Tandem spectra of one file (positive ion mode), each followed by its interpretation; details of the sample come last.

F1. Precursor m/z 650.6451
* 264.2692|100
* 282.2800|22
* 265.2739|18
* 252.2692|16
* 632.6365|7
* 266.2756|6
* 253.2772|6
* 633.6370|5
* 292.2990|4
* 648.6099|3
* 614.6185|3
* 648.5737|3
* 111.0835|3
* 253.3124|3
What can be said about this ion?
Fragments are those of a ceramide. Mass fits Cer 18:1;O2/24:0, C42H83NO3, as [M+H]+. It comes off at 12.9 min.
Fragment ions: 632.6365 = C42H82NO2+ loss of H2O; 282.2800 = C18H36NO+; 264.2692 = C18H34N+; 252.2692 = C17H34N+

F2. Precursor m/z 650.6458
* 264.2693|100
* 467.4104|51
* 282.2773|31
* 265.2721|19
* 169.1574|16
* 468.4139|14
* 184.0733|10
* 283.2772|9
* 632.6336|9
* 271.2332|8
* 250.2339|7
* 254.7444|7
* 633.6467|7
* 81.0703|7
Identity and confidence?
Level 3: Cer 18:1;O2/24:0 | C42H83NO3 | [M+H]+. Double-bond positions are not determined. It comes off at 9.6 min.
Fragment ions: 632.6336 = C42H82NO2+ loss of H2O; 264.2693 = C18H34N+; 81.0703 = C6H9+

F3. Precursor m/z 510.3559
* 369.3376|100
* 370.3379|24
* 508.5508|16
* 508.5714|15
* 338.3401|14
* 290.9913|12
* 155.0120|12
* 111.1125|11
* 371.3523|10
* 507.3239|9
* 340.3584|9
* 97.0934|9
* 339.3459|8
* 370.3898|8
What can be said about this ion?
Level 3: LPE 20:0 | C25H52NO7P | [M+H]+. It comes off at 8.2 min.
Fragment ions: 371.3523 = C23H47O3+ loss of C2H6NO4P; 369.3376 = C23H45O3+ loss of C2H8NO4P; 340.3584 = C22H46NO+ loss of C3H7O6P

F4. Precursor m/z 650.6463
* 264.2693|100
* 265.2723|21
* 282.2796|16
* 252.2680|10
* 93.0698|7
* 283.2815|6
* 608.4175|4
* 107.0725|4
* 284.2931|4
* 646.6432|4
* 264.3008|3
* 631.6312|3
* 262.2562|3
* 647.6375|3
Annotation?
Fragments are those of a ceramide. Mass fits Cer 18:1;O2/24:0, C42H83NO3, as [M+H]+. It comes off at 12.5 min.
Fragment ions: 282.2796 = C18H36NO+; 264.2693 = C18H34N+; 252.2680 = C17H34N+; 93.0698 = C7H9+

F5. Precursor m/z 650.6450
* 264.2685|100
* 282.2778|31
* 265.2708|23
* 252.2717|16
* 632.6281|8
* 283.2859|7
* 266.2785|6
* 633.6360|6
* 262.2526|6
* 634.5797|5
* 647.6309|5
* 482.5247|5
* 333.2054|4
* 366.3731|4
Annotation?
[M+H]+ of Cer 18:1;O2/24:0, C42H83NO3 (rule-based lipid annotation). It comes off at 12.4 min.
Fragment ions: 366.3731 = C24H48NO+; 264.2685 = C18H34N+; 262.2526 = C18H32N+

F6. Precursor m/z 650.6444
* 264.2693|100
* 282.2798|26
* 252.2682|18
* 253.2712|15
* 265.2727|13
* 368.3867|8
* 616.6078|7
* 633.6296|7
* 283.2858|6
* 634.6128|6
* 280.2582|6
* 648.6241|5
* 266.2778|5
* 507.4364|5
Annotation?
Head-group and chain ions give ceramide: Cer 18:1;O2/24:0, C42H83NO3, [M+H]+. It comes off at 10.3 min.
Fragment ions: 634.6128 = C41H80NO3+ loss of CH4; 282.2798 = C18H36NO+; 264.2693 = C18H34N+; 252.2682 = C17H34N+

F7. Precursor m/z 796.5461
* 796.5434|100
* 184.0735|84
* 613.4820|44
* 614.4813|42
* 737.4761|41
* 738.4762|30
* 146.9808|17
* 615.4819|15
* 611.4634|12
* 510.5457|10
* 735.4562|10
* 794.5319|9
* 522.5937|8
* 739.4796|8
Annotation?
The ion is C42H80NNaO9P+. Likely class: Glycerophospholipids. Estimated probability 0.97. It comes off at 9.8 min.
Fragment ions: 796.5434 = C42H80NNaO9P+ (precursor); 737.4761 = C39H71NaO9P+ loss of C3H9N; 146.9808 = C3HNO6+•

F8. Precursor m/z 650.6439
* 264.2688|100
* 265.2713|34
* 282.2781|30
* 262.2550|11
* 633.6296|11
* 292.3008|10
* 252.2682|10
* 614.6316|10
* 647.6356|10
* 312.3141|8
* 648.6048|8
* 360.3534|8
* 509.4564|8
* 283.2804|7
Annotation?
Lipid: Cer 18:1;O2/24:0 (C42H83NO3, [M+H]+). It comes off at 13.1 min.
Fragment ions: 292.3008 = C20H38N+; 264.2688 = C18H34N+; 252.2682 = C17H34N+

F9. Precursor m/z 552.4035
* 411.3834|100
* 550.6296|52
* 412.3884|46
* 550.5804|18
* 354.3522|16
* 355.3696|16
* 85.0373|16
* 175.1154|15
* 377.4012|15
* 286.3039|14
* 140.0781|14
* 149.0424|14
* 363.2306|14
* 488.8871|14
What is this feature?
Lipid: LPE 23:0 (C28H58NO7P, [M+H]+). It comes off at 9.3 min.
Fragment ions: 411.3834 = C26H51O3+ loss of C2H8NO4P; 363.2306 = C18H36O5P+ loss of C10H23NO2

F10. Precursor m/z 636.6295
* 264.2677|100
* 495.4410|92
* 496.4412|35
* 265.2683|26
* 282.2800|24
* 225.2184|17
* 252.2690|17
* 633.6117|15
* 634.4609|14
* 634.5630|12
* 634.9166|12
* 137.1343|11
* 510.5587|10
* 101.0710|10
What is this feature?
Cer 18:1;O2/23:0, C41H81NO3, [M+H]+; ceramide by its class-specific fragments. Double-bond positions are not determined. It comes off at 10.8 min.
Fragment ions: 282.2800 = C18H36NO+; 264.2677 = C18H34N+; 252.2690 = C17H34N+

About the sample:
Organism or sample type: Homo sapiens sputum microbiota with fermented food microbes
Acquired on: maXis
Run details: treatment: co-culture with fermented food FF10; material: cystic fibrosis sputum
Data set: CF Sputum vs. Food
